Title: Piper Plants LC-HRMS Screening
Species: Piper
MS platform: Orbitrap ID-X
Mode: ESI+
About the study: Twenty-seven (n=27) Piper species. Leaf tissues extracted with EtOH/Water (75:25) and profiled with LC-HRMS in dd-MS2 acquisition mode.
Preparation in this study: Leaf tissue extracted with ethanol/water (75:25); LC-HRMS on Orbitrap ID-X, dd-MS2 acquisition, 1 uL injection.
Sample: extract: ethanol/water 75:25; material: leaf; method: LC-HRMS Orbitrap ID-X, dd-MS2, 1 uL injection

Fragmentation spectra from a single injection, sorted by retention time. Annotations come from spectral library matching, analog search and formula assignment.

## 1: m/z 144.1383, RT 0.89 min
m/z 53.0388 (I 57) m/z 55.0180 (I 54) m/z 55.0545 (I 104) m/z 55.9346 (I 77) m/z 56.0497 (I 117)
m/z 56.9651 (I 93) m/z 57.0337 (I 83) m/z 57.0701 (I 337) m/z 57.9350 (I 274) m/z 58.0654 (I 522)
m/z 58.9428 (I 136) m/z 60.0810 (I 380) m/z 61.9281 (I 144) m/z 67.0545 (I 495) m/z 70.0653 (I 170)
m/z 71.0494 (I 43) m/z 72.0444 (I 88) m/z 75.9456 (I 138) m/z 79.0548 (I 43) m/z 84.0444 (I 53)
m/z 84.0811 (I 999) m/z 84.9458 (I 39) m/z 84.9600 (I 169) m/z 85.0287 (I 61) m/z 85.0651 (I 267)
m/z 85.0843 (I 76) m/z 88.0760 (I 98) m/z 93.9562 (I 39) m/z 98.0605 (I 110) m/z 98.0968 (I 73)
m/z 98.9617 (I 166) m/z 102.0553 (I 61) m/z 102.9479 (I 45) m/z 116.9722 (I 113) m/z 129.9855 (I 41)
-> The ion is C8H18NO+. Confidence 1.00.
Peak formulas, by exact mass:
- 98.0968 = C6H12N+
- 88.0760 = C4H10NO+
- 85.0651 = C5H9O+
- 84.0811 = C5H10N+
- 79.0548 = C6H7+
- 72.0444 = C3H6NO+
- 71.0494 = C4H7O+
- 70.0653 = C4H8N+
- 67.0545 = C5H7+
- 60.0810 = C3H10N+
- 58.0654 = C3H8N+
- 57.0701 = C4H9+
- 57.0337 = C3H5O+
- 56.0497 = C3H6N+
- 55.0545 = C4H7+
- 55.0180 = C3H3O+
- 53.0388 = C4H5+

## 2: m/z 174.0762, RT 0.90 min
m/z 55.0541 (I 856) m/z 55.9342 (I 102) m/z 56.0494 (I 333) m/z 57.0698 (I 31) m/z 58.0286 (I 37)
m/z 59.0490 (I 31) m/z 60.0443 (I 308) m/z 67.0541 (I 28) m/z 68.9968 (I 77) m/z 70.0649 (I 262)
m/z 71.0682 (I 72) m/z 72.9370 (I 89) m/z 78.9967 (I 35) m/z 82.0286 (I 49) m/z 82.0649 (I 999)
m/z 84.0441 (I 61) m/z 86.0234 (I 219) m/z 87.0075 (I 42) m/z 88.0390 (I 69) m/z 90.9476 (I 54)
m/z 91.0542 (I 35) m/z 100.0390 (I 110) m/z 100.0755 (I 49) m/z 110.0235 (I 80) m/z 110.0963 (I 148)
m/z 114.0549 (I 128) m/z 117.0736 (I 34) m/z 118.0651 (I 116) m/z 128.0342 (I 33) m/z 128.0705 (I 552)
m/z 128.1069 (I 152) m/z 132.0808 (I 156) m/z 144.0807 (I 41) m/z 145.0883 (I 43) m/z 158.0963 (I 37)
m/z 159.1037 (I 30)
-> C7H12NO4+; most likely C7H11NO4 as [M+H]+. No structure assigned. Likely class: Carboxylic acids and derivatives. Confidence 0.83.
Peak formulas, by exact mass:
- 128.0705 = C6H10NO2+
- 114.0549 = C5H8NO2+
- 110.0235 = C5H4NO2+
- 100.0755 = C5H10NO+
- 100.0390 = C4H6NO2+
- 88.0390 = C3H6NO2+
- 87.0075 = C3H3O3+
- 86.0234 = C3H4NO2+
- 84.0441 = C4H6NO+
- 82.0649 = C5H8N+
- 82.0286 = C4H4NO+
- 70.0649 = C4H8N+
- 68.9968 = C3HO2+
- 60.0443 = C2H6NO+
- 56.0494 = C3H6N+
- 55.0541 = C4H7+

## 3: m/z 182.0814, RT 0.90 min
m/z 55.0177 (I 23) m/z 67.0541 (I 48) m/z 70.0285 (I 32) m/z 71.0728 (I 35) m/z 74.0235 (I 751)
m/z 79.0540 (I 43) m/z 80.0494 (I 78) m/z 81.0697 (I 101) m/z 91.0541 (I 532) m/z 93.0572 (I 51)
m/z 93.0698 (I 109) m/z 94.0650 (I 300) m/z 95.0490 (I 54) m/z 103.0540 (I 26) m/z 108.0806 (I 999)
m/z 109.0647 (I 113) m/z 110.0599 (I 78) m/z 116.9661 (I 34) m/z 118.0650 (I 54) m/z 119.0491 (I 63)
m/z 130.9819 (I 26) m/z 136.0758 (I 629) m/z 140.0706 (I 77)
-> C9H12NO3+; most likely C9H11NO3 as [M+H]+. No structure assigned. Confidence 0.75.
Peak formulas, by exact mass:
- 140.0706 = C7H10NO2+
- 136.0758 = C8H10NO+
- 119.0491 = C8H7O+
- 118.0650 = C8H8N+
- 110.0599 = C6H8NO+
- 109.0647 = C7H9O+
- 108.0806 = C7H10N+
- 95.0490 = C6H7O+
- 94.0650 = C6H8N+
- 93.0698 = C7H9+
- 91.0541 = C7H7+
- 81.0697 = C6H9+
- 80.0494 = C5H6N+
- 79.0540 = C6H7+
- 74.0235 = C2H4NO2+
- 67.0541 = C5H7+

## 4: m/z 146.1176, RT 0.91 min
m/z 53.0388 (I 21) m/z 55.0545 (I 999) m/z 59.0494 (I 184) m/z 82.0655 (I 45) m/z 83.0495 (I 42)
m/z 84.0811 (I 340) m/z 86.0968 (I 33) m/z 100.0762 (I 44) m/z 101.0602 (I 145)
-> The ion is C7H16NO2+. Confidence 1.00.
Peak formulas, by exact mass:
- 101.0602 = C5H9O2+
- 100.0762 = C5H10NO+
- 84.0811 = C5H10N+
- 83.0495 = C5H7O+
- 82.0655 = C5H8N+
- 59.0494 = C3H7O+
- 55.0545 = C4H7+

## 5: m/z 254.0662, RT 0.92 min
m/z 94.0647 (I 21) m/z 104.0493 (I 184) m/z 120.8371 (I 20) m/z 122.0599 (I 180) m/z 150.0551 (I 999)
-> C11H12NO6+; most likely C11H11NO6 as [M+H]+. No structure assigned. Confidence 0.90.
Possible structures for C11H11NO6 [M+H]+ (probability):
- 0.13 4-[bis(carboxymethyl)amino]benzoic acid, O=C(O)CN(CC(=O)O)c1ccc(C(=O)O)cc1
- 0.08 2-[bis(carboxymethyl)amino]benzoic acid, O=C(O)CN(CC(=O)O)c1ccccc1C(=O)O
- 0.79 other
Peak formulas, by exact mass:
- 150.0551 = C8H8NO2+
- 122.0599 = C7H8NO+
- 104.0493 = C7H6N+

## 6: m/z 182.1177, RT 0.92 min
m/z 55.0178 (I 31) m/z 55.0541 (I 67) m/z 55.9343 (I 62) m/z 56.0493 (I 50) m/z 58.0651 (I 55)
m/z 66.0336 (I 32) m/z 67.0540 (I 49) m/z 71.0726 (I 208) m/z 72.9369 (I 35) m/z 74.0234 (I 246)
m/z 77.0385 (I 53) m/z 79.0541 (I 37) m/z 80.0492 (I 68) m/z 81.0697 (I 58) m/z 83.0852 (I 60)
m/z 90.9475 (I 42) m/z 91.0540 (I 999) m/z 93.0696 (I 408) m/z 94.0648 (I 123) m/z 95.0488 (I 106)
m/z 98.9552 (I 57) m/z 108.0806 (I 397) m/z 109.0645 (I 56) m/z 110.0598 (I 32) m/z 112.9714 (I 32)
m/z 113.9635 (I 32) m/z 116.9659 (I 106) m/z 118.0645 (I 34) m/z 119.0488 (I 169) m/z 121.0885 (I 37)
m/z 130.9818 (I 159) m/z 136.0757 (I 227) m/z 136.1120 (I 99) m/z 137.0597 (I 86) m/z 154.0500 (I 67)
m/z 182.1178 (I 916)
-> The ion is C10H16NO2+. Confidence 1.00.
Peak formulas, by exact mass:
- 182.1178 = C10H16NO2+ precursor
- 137.0597 = C8H9O2+
- 136.1120 = C9H14N+
- 136.0757 = C8H10NO+
- 119.0488 = C8H7O+
- 109.0645 = C7H9O+
- 108.0806 = C7H10N+
- 95.0488 = C6H7O+
- 94.0648 = C6H8N+
- 93.0696 = C7H9+
- 91.0540 = C7H7+
- 83.0852 = C6H11+
- 81.0697 = C6H9+
- 80.0492 = C5H6N+
- 77.0385 = C6H5+
- 74.0234 = C2H4NO2+
- 67.0540 = C5H7+
- 58.0651 = C3H8N+
- 56.0493 = C3H6N+
- 55.0541 = C4H7+

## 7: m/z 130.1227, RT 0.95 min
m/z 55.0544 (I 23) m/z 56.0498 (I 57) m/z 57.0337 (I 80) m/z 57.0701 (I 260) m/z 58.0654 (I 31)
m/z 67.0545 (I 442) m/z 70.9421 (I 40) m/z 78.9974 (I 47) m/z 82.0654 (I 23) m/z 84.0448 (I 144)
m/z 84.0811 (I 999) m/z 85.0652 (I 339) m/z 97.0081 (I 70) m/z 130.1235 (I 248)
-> The ion is C7H16NO+. Confidence 0.99.
Peak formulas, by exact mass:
- 130.1235 = C7H16NO+ precursor
- 85.0652 = C5H9O+
- 84.0811 = C5H10N+
- 67.0545 = C5H7+
- 57.0701 = C4H9+
- 57.0337 = C3H5O+
- 56.0498 = C3H6N+

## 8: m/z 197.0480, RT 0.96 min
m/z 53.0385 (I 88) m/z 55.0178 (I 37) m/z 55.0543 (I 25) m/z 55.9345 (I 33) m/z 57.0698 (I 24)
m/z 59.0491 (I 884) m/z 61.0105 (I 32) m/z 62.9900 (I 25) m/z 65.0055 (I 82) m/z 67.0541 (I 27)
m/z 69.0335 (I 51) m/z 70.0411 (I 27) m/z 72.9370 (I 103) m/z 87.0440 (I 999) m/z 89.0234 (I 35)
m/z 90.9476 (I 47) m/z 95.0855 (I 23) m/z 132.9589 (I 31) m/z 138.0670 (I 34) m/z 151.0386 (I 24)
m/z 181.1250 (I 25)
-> C6H13O5S+ fits the precursor and fragments; [M+H]+ of C6H12O5S. Structure not assigned.
Peak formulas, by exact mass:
- 87.0440 = C4H7O2+
- 69.0335 = C4H5O+
- 65.0055 = CH5OS+
- 59.0491 = C3H7O+
- 53.0385 = C4H5+

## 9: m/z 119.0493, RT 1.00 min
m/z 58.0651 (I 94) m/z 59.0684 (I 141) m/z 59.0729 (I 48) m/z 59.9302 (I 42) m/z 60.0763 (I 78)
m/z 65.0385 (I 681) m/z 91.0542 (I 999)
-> The ion is C8H7O+. Possibly formed in the source. Confidence 0.99.
Peak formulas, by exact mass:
- 91.0542 = C7H7+
- 65.0385 = C5H5+

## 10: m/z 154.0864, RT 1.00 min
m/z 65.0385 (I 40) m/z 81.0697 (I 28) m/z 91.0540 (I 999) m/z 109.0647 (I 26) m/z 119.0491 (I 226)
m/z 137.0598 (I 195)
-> [M+H]+ of Dopamine (C8H11NO2); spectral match. c1(O)ccc(CCN)cc1O. Belongs to Benzenoids > Phenols.
Peak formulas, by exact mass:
- 137.0598 = C8H9O2+
- 119.0491 = C8H7O+
- 109.0647 = C7H9O+
- 91.0540 = C7H7+ benzyl/tropylium
- 81.0697 = C6H9+
- 65.0385 = C5H5+

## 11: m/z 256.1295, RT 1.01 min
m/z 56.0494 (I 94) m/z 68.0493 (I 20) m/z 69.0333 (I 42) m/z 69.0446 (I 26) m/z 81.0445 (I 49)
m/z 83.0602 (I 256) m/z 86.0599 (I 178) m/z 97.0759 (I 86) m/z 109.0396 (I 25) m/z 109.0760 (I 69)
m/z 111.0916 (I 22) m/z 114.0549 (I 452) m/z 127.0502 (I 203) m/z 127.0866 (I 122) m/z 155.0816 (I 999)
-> C11H18N3O4+; most likely C11H17N3O4 as [M+H]+. No structure assigned. Likely class: Carboxylic acids and derivatives. Confidence 0.82.
Peak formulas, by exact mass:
- 155.0816 = C7H11N2O2+
- 127.0866 = C6H11N2O+
- 127.0502 = C5H7N2O2+
- 114.0549 = C5H8NO2+
- 109.0760 = C6H9N2+
- 97.0759 = C5H9N2+
- 86.0599 = C4H8NO+
- 83.0602 = C4H7N2+
- 81.0445 = C4H5N2+
- 69.0333 = C4H5O+
- 56.0494 = C3H6N+

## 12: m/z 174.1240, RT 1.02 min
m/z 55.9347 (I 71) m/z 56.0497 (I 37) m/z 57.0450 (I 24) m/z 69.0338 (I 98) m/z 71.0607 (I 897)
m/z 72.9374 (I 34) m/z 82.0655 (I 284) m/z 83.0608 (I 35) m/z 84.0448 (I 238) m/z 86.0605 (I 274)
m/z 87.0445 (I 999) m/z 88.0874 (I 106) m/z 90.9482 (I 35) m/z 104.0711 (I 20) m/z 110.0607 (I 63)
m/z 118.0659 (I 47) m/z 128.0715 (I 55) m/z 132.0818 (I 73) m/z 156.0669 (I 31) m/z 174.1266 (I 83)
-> C7H16N3O2+; most likely C7H15N3O2 as [M+H]+. No structure assigned. Likely class: Carboxylic acids and derivatives. Confidence 0.91.
Possible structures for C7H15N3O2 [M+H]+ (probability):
- 0.23 CN=C(NC)NCCCC(=O)O (in silico)
- 0.77 other
Peak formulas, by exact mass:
- 110.0607 = C6H8NO+
- 88.0874 = C3H10N3+
- 87.0445 = C4H7O2+
- 86.0605 = C4H8NO+
- 84.0448 = C4H6NO+
- 82.0655 = C5H8N+
- 71.0607 = C3H7N2+
- 69.0338 = C4H5O+
